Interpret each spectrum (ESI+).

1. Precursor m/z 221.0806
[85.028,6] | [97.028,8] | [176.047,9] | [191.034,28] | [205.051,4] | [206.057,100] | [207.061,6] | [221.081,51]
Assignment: The ion is C12H13O4+. tR 2.2 min.
Annotated peaks: 85.028 = C4H5O2+; 97.028 = C5H5O2+; 191.034 = C10H7O4+ (loss of C2H6); 206.057 = C11H10O4+•; 221.081 = precursor

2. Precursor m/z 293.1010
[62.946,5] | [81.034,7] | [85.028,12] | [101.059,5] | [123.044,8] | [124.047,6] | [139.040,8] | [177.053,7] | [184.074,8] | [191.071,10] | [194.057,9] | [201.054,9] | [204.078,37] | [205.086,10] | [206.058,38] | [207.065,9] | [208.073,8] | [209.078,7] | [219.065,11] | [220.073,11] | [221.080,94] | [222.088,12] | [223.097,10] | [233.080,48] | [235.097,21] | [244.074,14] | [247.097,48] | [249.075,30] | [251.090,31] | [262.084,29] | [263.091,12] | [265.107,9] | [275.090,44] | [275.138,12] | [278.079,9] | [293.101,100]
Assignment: Best ion formula, uncertain: C15H17O6+. Another ion of the same compound would help confirm this. tR 2.2 min.
Annotated peaks: 81.034 = C5H5O+; 85.028 = C4H5O2+; 101.059 = C5H9O2+; 123.044 = C7H7O2+; 139.040 = C7H7O3+; 201.054 = C12H9O3+ (loss of C3H8O3); 204.078 = C12H12O3+•; 205.086 = C12H13O3+ (loss of C3H4O3); 206.058 = C11H10O4+•; 207.065 = C11H11O4+ (loss of C4H6O2); 219.065 = C12H11O4+ (loss of C3H6O2); 220.073 = C12H12O4+•; 221.080 = C12H13O4+ (loss of C3H4O2); 222.088 = C12H14O4+•; 223.097 = C12H15O4+ (loss of C3H2O2); 233.080 = C13H13O4+ (loss of C2H4O2); 235.097 = C13H15O4+ (loss of C2H2O2); 244.074 = C14H12O4+•; 247.097 = C14H15O4+ (loss of CH2O2); 249.075 = C13H13O5+ (loss of C2H4O); 262.084 = C14H14O5+•; 263.091 = C14H15O5+ (loss of CH2O); 265.107 = C14H17O5+ (loss of CO); 275.090 = C15H15O5+ (loss of H2O); 293.101 = precursor

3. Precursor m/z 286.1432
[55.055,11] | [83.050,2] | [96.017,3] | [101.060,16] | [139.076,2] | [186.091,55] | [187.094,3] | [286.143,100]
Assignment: The ion is C17H20NO3+. tR 2.2 min.
Annotated peaks: 55.055 = C4H7+; 83.050 = C5H7O+; 101.060 = C5H9O2+; 139.076 = C8H11O2+; 186.091 = C12H12NO+; 286.143 = precursor

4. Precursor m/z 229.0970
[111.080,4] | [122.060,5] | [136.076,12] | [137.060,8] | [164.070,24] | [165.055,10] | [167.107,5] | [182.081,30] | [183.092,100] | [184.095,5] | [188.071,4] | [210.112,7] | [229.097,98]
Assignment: Likely formula C13H12N2O2 ([M+H]+, ion C13H13N2O2+). tR 2.3 min.
Annotated peaks: 122.060 = C7H8NO+; 136.076 = C8H10NO+ (loss of C5H3NO); 137.060 = C8H9O2+ (loss of C5H4N2); 164.070 = C9H10NO2+ (loss of C4H3N); 183.092 = C12H11N2+ (loss of CH2O2); 188.071 = C11H10NO2+ (loss of C2H3N); 229.097 = precursor

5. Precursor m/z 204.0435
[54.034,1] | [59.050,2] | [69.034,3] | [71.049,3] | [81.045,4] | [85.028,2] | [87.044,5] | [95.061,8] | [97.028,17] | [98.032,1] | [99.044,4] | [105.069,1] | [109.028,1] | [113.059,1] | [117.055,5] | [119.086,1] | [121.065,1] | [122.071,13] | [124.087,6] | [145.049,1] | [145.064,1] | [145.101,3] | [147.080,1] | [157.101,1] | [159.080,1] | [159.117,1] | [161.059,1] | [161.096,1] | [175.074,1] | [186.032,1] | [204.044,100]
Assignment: The ion is C6H10N3O3S+. tR 2.4 min.
Annotated peaks: 54.034 = C3H4N+; 59.050 = C3H7O+; 69.034 = C4H5O+; 71.049 = C4H7O+; 81.045 = C4H5N2+; 85.028 = C4H5O2+; 87.044 = C4H7O2+; 95.061 = C5H7N2+; 97.028 = C5H5O2+; 99.044 = C5H7O2+; 117.055 = C5H9O3+ (loss of CHN3S); 122.071 = C6H8N3+ (loss of H2O3S); 124.087 = C6H10N3+ (loss of SO3); 186.032 = C6H8N3O2S+ (loss of H2O); 204.044 = precursor

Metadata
Source: Homo sapiens
MS platform: Q Exactive
Preparation in this study: Stool extracted with ethanol-water (9:1); reverse-phase C18 LC-MS/MS on a Q Exactive, positive electrospray mode, 5 uL injection.
Run details: method: C18 reverse phase, positive mode, Q Exactive; time: visit 2; treatment: sleep restriction/sleep loss; material: stool; extract: ethanol-water (9:1)
Project: ONR Primary - Stool
Tags: metabolomics, GNPS, Humans, Sleep
